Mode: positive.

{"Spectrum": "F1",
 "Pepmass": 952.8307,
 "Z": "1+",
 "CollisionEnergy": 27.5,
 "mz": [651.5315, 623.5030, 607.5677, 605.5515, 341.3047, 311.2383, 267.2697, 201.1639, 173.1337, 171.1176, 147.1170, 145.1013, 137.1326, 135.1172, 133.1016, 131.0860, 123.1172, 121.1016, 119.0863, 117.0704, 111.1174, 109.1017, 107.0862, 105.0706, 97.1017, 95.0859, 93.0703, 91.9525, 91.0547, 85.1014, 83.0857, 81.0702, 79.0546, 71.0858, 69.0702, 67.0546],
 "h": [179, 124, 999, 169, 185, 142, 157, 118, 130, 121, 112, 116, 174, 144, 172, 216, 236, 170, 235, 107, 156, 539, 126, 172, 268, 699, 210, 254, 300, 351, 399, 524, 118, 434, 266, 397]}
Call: Level 3: TG 58:6 | C61H106O6 | [M+NH4]+. Observed at 21.3 min.
Annotated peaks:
623.5030 C41H67O4+
607.5677 C39H75O4+
605.5515 C39H73O4+
341.3047 C21H41O3+
311.2383 C22H31O+
267.2697 C18H35O+
201.1639 C15H21+
173.1337 C13H17+
171.1176 C13H15+
147.1170 C11H15+
145.1013 C11H13+
137.1326 C10H17+
135.1172 C10H15+
133.1016 C10H13+
131.0860 C10H11+
123.1172 C9H15+
121.1016 C9H13+
119.0863 C9H11+
117.0704 C9H9+
111.1174 C8H15+
109.1017 C8H13+
107.0862 C8H11+
105.0706 C8H9+
97.1017 C7H13+
95.0859 C7H11+
93.0703 C7H9+
91.0547 C7H7+
85.1014 C6H13+
83.0857 C6H11+
81.0702 C6H9+
79.0546 C6H7+
71.0858 C5H11+
69.0702 C5H9+
67.0546 C5H7+

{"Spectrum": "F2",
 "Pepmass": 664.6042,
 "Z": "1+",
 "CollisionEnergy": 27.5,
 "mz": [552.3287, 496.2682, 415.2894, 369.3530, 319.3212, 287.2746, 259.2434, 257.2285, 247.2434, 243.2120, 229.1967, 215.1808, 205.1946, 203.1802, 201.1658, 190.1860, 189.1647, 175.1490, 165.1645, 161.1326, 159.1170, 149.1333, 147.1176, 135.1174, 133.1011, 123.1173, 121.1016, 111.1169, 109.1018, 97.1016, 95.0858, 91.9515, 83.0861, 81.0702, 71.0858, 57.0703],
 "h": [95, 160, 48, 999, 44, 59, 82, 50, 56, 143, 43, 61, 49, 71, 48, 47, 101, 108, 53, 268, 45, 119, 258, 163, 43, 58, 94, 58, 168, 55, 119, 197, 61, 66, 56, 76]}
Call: cholesteryl ester; CE 18:3; C45H74O2; [M+NH4]+. The chain is known only by its carbons and double bonds. Observed at 21.3 min.
Annotated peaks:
369.3530 C27H45+
287.2746 C21H35+
259.2434 C19H31+
257.2285 C19H29+
247.2434 C18H31+
243.2120 C18H27+
229.1967 C17H25+
215.1808 C16H23+
205.1946 C15H25+
203.1802 C15H23+
201.1658 C15H21+
189.1647 C14H21+
175.1490 C13H19+
165.1645 C12H21+
161.1326 C12H17+
159.1170 C12H15+
149.1333 C11H17+
147.1176 C11H15+
135.1174 C10H15+
133.1011 C10H13+
123.1173 C9H15+
121.1016 C9H13+
111.1169 C8H15+
109.1018 C8H13+
97.1016 C7H13+
95.0858 C7H11+
83.0861 C6H11+
81.0702 C6H9+
71.0858 C5H11+
57.0703 C4H9+

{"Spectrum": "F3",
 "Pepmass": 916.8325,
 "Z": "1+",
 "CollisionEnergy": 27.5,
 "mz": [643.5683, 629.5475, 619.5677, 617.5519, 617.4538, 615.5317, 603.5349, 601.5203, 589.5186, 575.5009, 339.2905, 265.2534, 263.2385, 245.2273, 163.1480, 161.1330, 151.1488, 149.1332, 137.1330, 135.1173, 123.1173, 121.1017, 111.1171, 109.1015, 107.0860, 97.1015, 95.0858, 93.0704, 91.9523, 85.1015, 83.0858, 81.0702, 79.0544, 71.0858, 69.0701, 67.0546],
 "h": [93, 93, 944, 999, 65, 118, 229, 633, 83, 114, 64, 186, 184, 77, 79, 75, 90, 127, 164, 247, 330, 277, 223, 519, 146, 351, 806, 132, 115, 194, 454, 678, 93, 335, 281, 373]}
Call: Level 3: TG 55:3 | C58H106O6 | [M+NH4]+. Observed at 21.4 min.
Annotated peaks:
643.5683 C42H75O4+
629.5475 C41H73O4+
619.5677 C40H75O4+
617.5519 C40H73O4+
603.5349 C39H71O4+
601.5203 C39H69O4+
589.5186 C38H69O4+
575.5009 C37H67O4+
339.2905 C21H39O3+
265.2534 C18H33O+
263.2385 C18H31O+
245.2273 C18H29+
163.1480 C12H19+
161.1330 C12H17+
151.1488 C11H19+
149.1332 C11H17+
137.1330 C10H17+
135.1173 C10H15+
123.1173 C9H15+
121.1017 C9H13+
111.1171 C8H15+
109.1015 C8H13+
107.0860 C8H11+
97.1015 C7H13+
95.0858 C7H11+
93.0704 C7H9+
85.1015 C6H13+
83.0858 C6H11+
81.0702 C6H9+
79.0544 C6H7+
71.0858 C5H11+
69.0701 C5H9+
67.0546 C5H7+

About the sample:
Species: Mus musculus
Instrument: Thermo Q Exactive Orbitrap
Medium: control diet
Material: blood plasma
Treatment: vehicle
This injection: diet: ctrl; sample source: Plasma
Study: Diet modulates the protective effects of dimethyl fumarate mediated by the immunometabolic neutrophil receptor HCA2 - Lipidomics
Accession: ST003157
